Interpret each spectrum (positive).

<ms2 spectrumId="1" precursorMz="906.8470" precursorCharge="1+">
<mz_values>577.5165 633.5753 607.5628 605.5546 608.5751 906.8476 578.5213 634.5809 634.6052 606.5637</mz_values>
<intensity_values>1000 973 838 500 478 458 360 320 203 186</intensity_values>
<annotation>"C37H69O4+" "" "C39H75O4+" "C39H73O4+" "" "precursor" "" "" "" ""</annotation>
</ms2>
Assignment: The ion is C57H112NO6+. Class: Glycerolipids. (p = 0.99). Retention time: 608 s. Energy setting: 20.

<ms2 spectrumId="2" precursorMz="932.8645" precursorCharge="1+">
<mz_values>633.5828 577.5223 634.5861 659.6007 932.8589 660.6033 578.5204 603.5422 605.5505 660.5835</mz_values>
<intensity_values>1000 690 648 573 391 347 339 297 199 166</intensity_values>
<annotation>"C41H77O4+" "C37H69O4+" "" "C43H79O4+" "precursor" "" "" "" "C39H73O4+" ""</annotation>
</ms2>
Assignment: The ion is C59H114NO6+. (p = 1.00). Retention time: 609 s. Energy setting: 20.

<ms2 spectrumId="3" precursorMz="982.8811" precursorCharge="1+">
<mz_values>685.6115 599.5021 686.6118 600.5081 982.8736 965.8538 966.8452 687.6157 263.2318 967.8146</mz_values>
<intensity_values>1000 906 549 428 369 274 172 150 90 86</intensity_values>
<annotation>"C45H81O4+" "C39H67O4+" "C44H80NO4+" "" "precursor" "C63H113O6+ (NH3 lost)" "C62H112NO6+ (CH4 lost)" "" "" ""</annotation>
</ms2>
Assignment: The ion is C63H116NO6+. (p = 0.99). Retention time: 598 s. Energy setting: 20.

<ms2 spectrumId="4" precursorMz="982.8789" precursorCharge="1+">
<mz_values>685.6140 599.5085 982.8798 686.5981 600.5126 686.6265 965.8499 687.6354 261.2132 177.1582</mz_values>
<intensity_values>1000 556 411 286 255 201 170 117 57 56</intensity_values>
<annotation>"C45H81O4+" "C39H67O4+" "precursor" "" "" "C41H84NO6+" "C63H113O6+ (NH3 lost)" "" "" ""</annotation>
</ms2>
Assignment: The ion is C63H116NO6+. (p = 0.99). Retention time: 599 s. Energy setting: 20.

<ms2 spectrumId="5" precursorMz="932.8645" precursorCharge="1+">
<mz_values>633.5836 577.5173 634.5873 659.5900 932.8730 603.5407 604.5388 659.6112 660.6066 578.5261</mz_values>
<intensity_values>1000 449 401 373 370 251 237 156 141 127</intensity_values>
<annotation>"C41H77O4+" "C37H69O4+" "" "" "precursor" "" "" "" "" ""</annotation>
</ms2>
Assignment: The ion is C59H114NO6+. Class: Glycerolipids. (p = 1.00). Retention time: 610 s. Energy setting: 20.

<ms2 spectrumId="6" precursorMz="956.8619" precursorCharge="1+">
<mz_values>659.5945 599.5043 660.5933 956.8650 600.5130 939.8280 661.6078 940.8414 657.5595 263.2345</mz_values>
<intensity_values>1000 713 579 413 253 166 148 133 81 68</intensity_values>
<annotation>"C43H79O4+" "C39H67O4+" "C42H78NO4+" "precursor" "" "" "C43H81O4+" "" "" ""</annotation>
</ms2>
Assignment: The ion is C61H114NO6+. Class: Glycerolipids. (p = 1.00). Retention time: 598 s. Energy setting: 20.

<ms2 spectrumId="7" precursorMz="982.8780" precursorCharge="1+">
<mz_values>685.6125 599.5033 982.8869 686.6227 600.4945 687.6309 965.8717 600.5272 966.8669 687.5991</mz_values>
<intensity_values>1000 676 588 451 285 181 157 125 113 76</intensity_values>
<annotation>"C45H81O4+" "C39H67O4+" "precursor" "" "C38H66NO4+" "C45H83O4+" "" "" "" ""</annotation>
</ms2>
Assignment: The ion is C63H116NO6+. (p = 0.99). Retention time: 598 s. Energy setting: 20.

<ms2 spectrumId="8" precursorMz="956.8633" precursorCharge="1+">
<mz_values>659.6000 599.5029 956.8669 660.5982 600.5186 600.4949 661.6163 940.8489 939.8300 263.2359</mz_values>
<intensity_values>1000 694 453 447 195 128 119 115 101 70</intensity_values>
<annotation>"C43H79O4+" "C39H67O4+" "precursor" "C42H78NO4+" "C35H70NO6+" "C38H66NO4+" "C43H81O4+" "" "C61H111O6+ (NH3 lost)" "C18H31O+"</annotation>
</ms2>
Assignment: The ion is C61H114NO6+. (p = 1.00). Retention time: 600 s. Energy setting: 20.

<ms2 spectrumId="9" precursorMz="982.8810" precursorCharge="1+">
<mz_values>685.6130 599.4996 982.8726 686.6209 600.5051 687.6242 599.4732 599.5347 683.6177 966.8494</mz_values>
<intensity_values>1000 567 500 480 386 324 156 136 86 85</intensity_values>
<annotation>"C45H81O4+" "C39H67O4+" "precursor" "" "" "C45H83O4+" "" "C40H71O3+" "C42H83O6+" "C62H112NO6+ (CH4 lost)"</annotation>
</ms2>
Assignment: Lipid: TG 60:5 (C63H112O6, [M+NH4]+). Retention time: 600 s. Energy setting: 20.

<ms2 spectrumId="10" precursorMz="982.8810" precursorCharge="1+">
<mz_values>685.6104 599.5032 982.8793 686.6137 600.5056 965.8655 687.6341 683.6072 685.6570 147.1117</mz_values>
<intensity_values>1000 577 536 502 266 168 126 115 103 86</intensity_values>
<annotation>"C45H81O4+" "C39H67O4+" "precursor" "C44H80NO4+" "" "" "C45H83O4+" "" "" ""</annotation>
</ms2>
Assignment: The ion is C63H116NO6+. Class: Glycerolipids. (p = 0.99). Retention time: 600 s. Energy setting: 20.

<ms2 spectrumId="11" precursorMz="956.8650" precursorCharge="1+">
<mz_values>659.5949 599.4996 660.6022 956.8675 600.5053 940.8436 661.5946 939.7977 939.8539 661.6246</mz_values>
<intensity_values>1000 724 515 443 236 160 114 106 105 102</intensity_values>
<annotation>"C43H79O4+" "C39H67O4+" "" "precursor" "" "" "" "" "" ""</annotation>
</ms2>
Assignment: triacylglycerol; TG 58:4; C61H110O6; [M+NH4]+. Sum composition; the individual chains are not resolved. Retention time: 601 s. Energy setting: 20.

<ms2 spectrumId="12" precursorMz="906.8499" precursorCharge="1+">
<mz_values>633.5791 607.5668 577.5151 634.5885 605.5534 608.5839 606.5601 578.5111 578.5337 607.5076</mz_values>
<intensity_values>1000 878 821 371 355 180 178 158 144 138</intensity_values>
<annotation>"C41H77O4+" "C39H75O4+" "C37H69O4+" "" "C39H73O4+" "" "" "C36H68NO4+" "" ""</annotation>
</ms2>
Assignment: triacylglycerol; TG 54:1; C57H108O6; [M+NH4]+. Retention time: 609 s. Energy setting: 20.

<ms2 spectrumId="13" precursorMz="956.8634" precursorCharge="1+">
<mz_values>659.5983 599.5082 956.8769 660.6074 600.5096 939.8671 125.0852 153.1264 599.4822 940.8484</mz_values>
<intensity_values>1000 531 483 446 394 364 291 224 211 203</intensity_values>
<annotation>"C43H79O4+" "C39H67O4+" "" "" "" "" "" "C10H17O+" "" ""</annotation>
</ms2>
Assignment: The ion is C61H114NO6+. Class: Glycerolipids. (p = 1.00). Retention time: 602 s. Energy setting: 20.

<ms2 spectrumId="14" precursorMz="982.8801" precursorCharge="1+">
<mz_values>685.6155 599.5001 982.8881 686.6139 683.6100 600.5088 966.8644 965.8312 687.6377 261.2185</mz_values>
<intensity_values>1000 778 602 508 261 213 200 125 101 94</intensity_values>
<annotation>"C45H81O4+" "C39H67O4+" "precursor" "C44H80NO4+" "" "" "" "" "" ""</annotation>
</ms2>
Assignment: The ion is C63H116NO6+. Class: Glycerolipids. (p = 0.99). Retention time: 602 s. Energy setting: 20.

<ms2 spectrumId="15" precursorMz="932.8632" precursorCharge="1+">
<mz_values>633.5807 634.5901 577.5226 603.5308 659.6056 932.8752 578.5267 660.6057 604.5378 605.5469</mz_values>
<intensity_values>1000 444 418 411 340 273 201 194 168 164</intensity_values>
<annotation>"C41H77O4+" "" "C37H69O4+" "C39H71O4+" "" "precursor" "" "" "" "C39H73O4+"</annotation>
</ms2>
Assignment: The ion is C59H114NO6+. (p = 0.98). Retention time: 610 s. Energy setting: 20.

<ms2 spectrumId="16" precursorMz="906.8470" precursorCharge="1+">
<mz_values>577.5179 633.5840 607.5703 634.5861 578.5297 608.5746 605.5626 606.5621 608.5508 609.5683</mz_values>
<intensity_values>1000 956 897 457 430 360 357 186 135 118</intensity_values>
<annotation>"C37H69O4+" "C41H77O4+" "C39H75O4+" "" "" "" "" "" "" ""</annotation>
</ms2>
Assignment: triacylglycerol; TG 54:1; C57H108O6; [M+NH4]+. Sum composition; the individual chains are not resolved. Retention time: 607 s. Energy setting: 20.

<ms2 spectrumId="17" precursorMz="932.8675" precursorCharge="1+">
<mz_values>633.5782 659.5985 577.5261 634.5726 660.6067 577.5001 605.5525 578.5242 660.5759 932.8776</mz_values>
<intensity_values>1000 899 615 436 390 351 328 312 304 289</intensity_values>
<annotation>"C41H77O4+" "C43H79O4+" "" "C40H76NO4+" "" "" "C39H73O4+" "" "" ""</annotation>
</ms2>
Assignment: The ion is C59H114NO6+. (p = 0.95). Retention time: 608 s. Energy setting: 20.

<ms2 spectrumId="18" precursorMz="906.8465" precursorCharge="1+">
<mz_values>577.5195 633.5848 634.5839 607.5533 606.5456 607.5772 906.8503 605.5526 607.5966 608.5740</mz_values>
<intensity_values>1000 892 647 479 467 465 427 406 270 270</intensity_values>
<annotation>"C37H69O4+" "C41H77O4+" "" "" "C38H72NO4+" "" "precursor" "C39H73O4+" "" ""</annotation>
</ms2>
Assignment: The ion is C57H112NO6+. (p = 0.98). Retention time: 606 s. Energy setting: 20.

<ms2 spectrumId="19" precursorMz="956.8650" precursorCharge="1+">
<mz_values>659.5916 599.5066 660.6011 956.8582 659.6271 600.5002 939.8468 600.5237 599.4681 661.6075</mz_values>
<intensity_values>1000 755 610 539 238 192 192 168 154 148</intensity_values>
<annotation>"" "C39H67O4+" "" "precursor" "" "C38H66NO4+" "" "C35H70NO6+" "" "C43H81O4+"</annotation>
</ms2>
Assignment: Level 3: TG 58:4 | C61H110O6 | [M+NH4]+. Only the total of carbons and double bonds is known. Retention time: 601 s. Energy setting: 20.

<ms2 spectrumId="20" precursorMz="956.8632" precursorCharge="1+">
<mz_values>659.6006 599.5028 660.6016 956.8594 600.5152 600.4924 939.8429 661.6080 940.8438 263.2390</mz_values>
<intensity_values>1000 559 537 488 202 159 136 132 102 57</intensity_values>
<annotation>"C43H79O4+" "C39H67O4+" "" "precursor" "C35H70NO6+" "" "C61H111O6+ (NH3 lost)" "" "" "C18H31O+"</annotation>
</ms2>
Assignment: The ion is C61H114NO6+. Class: Glycerolipids. (p = 1.00). Retention time: 599 s. Energy setting: 20.

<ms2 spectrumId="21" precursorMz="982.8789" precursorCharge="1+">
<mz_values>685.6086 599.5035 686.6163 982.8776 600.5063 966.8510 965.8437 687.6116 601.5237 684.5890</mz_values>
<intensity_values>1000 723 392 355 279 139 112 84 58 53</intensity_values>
<annotation>"C45H81O4+" "C39H67O4+" "" "precursor" "" "C62H112NO6+ (CH4 lost)" "" "" "C39H69O4+" "C44H78NO4+"</annotation>
</ms2>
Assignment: triacylglycerol; TG 60:5; C63H112O6; [M+NH4]+. Sum composition; the individual chains are not resolved. Retention time: 599 s. Energy setting: 20.

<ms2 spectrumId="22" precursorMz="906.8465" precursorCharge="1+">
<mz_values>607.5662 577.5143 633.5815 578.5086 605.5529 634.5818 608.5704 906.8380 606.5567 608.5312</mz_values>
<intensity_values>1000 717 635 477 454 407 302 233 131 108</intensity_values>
<annotation>"C39H75O4+" "C37H69O4+" "C41H77O4+" "" "C39H73O4+" "C40H76NO4+" "" "precursor" "" ""</annotation>
</ms2>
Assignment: The ion is C57H112NO6+. (p = 0.99). Retention time: 607 s. Energy setting: 20.

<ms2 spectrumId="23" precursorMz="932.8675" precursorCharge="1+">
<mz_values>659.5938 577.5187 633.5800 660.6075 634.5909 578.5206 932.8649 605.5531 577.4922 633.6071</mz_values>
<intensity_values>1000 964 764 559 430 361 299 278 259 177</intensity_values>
<annotation>"C43H79O4+" "C37H69O4+" "C41H77O4+" "" "" "" "precursor" "C39H73O4+" "" ""</annotation>
</ms2>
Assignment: Level 3: TG 56:2 | C59H110O6 | [M+NH4]+. Sum composition; the individual chains are not resolved. Retention time: 607 s. Energy setting: 20.

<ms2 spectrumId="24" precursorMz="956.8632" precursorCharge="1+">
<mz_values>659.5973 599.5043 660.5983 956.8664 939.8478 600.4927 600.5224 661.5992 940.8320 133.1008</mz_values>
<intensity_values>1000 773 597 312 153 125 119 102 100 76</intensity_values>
<annotation>"C43H79O4+" "C39H67O4+" "C42H78NO4+" "precursor" "" "" "C35H70NO6+" "" "C60H110NO6+ (CH4 lost)" "C10H13+"</annotation>
</ms2>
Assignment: The ion is C61H114NO6+. (p = 1.00). Retention time: 599 s. Energy setting: 20.

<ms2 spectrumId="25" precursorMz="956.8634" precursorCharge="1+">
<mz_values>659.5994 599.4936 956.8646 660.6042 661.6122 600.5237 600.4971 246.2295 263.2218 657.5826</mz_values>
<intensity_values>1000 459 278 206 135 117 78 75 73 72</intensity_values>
<annotation>"C43H79O4+" "" "precursor" "" "C43H81O4+" "C35H70NO6+" "" "" "C14H31O4+" "C43H77O4+"</annotation>
</ms2>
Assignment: The ion is C61H114NO6+. (p = 1.00). Retention time: 602 s. Energy setting: 20.

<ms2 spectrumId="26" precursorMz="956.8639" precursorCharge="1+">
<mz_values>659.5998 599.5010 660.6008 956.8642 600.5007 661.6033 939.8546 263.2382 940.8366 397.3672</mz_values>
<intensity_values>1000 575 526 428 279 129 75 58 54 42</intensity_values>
<annotation>"C43H79O4+" "C39H67O4+" "" "precursor" "C38H66NO4+" "" "" "C18H31O+" "C60H110NO6+ (CH4 lost)" "C25H49O3+"</annotation>
</ms2>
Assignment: The ion is C61H114NO6+. (p = 1.00). Retention time: 598 s. Energy setting: 20.

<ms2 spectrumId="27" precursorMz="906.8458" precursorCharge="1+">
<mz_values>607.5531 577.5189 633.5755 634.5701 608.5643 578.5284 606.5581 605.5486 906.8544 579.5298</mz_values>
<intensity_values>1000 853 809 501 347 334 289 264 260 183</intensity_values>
<annotation>"" "C37H69O4+" "" "" "C38H74NO4+" "" "" "C39H73O4+" "precursor" "C37H71O4+"</annotation>
</ms2>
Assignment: The ion is C57H112NO6+. (p = 0.95). Retention time: 606 s. Energy setting: 20.

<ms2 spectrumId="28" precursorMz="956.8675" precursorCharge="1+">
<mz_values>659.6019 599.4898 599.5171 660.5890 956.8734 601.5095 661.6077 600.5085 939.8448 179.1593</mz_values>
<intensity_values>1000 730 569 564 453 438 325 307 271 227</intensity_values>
<annotation>"C43H79O4+" "" "" "C42H78NO4+" "precursor" "" "" "" "C61H111O6+ (NH3 lost)" ""</annotation>
</ms2>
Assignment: The ion is C61H114NO6+. (p = 0.98). Retention time: 603 s. Energy setting: 20.

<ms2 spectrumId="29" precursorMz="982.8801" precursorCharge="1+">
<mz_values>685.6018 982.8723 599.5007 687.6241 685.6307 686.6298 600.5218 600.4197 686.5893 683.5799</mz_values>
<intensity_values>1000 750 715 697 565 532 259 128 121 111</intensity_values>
<annotation>"" "precursor" "C39H67O4+" "C45H83O4+" "C42H85O6+" "C41H84NO6+" "C35H70NO6+" "" "" ""</annotation>
</ms2>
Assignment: The ion is C63H116NO6+. (p = 0.97). Retention time: 602 s. Energy setting: 20.

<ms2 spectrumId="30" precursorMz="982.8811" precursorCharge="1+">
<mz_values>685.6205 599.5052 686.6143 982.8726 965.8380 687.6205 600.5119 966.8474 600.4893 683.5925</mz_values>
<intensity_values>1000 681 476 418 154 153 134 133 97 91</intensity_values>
<annotation>"" "C39H67O4+" "" "precursor" "" "" "" "C62H112NO6+ (CH4 lost)" "" "C45H79O4+"</annotation>
</ms2>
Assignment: The ion is C63H116NO6+. Class: Glycerolipids. (p = 0.99). Retention time: 599 s. Energy setting: 20.

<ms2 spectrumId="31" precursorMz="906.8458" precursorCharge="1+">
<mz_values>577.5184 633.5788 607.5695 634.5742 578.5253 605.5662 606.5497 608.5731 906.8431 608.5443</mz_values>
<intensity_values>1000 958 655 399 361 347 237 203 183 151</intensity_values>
<annotation>"C37H69O4+" "C41H77O4+" "C39H75O4+" "C40H76NO4+" "" "" "C38H72NO4+" "" "precursor" ""</annotation>
</ms2>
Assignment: The ion is C57H112NO6+. (p = 0.99). Retention time: 606 s. Energy setting: 20.

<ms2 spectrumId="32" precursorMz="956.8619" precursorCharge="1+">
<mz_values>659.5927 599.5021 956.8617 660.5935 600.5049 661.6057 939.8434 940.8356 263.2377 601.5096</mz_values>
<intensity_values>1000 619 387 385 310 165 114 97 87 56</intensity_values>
<annotation>"C43H79O4+" "C39H67O4+" "precursor" "" "" "" "C61H111O6+ (NH3 lost)" "C60H110NO6+ (CH4 lost)" "C18H31O+" ""</annotation>
</ms2>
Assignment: The ion is C61H114NO6+. (p = 1.00). Retention time: 597 s. Energy setting: 20.

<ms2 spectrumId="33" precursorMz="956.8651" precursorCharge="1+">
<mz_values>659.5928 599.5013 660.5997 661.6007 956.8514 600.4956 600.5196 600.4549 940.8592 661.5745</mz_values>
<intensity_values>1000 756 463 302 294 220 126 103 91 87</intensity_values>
<annotation>"C43H79O4+" "C39H67O4+" "" "" "" "C38H66NO4+" "C35H70NO6+" "" "" "C42H77O5+"</annotation>
</ms2>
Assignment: The ion is C61H114NO6+. (p = 1.00). Retention time: 602 s. Energy setting: 20.

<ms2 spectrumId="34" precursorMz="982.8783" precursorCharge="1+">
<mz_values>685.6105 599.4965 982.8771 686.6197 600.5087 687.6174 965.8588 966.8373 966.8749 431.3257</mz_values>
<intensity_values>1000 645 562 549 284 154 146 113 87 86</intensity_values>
<annotation>"C45H81O4+" "" "precursor" "" "" "" "C63H113O6+ (NH3 lost)" "" "" ""</annotation>
</ms2>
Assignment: Level 3: C63H112O6 | [M+NH4]+ | TG 60:5 or isomer. Only the total of carbons and double bonds is known. Retention time: 597 s. Energy setting: 20.

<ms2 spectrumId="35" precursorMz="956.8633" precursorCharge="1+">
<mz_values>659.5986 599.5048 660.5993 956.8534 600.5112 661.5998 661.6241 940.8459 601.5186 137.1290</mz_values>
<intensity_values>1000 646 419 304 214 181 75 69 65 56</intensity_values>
<annotation>"C43H79O4+" "C39H67O4+" "" "precursor" "" "" "" "" "C39H69O4+" ""</annotation>
</ms2>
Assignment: triacylglycerol; TG 58:4; C61H110O6; [M+NH4]+. Only the total of carbons and double bonds is known. Retention time: 600 s. Energy setting: 20.

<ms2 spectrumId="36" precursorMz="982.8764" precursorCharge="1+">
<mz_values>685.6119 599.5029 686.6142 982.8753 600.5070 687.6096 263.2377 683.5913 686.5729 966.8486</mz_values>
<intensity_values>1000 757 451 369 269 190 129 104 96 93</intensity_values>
<annotation>"C45H81O4+" "C39H67O4+" "" "precursor" "" "" "C18H31O+" "" "C43H76NO5+" "C62H112NO6+ (CH4 lost)"</annotation>
</ms2>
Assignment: The ion is C63H116NO6+. (p = 0.99). Retention time: 601 s. Energy setting: 20.

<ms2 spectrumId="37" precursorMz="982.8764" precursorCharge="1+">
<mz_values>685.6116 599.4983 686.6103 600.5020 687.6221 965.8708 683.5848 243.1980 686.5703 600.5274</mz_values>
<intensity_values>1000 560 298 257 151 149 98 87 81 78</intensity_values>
<annotation>"C45H81O4+" "C39H67O4+" "C44H80NO4+" "" "" "" "" "" "C43H76NO5+" ""</annotation>
</ms2>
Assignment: The ion is C63H116NO6+. (p = 0.99). Retention time: 601 s. Energy setting: 20.

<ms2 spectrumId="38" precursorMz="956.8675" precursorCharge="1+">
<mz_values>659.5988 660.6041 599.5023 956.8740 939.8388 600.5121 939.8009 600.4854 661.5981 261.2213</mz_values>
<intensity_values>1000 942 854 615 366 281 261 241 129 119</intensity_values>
<annotation>"C43H79O4+" "" "C39H67O4+" "precursor" "C61H111O6+ (NH3 lost)" "" "" "" "" "C18H29O+"</annotation>
</ms2>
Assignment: Lipid: TG 58:4 (C61H110O6, [M+NH4]+). Only the total of carbons and double bonds is known. Retention time: 603 s. Energy setting: 20.

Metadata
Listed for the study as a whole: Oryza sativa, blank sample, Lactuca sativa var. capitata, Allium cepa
Mass spectrometer: Waters Xevo G2 Q-Tof
Run details: tissue: seed; organism: Hordeum vulgare; cultivar: Rokujo oomugi
Dataset: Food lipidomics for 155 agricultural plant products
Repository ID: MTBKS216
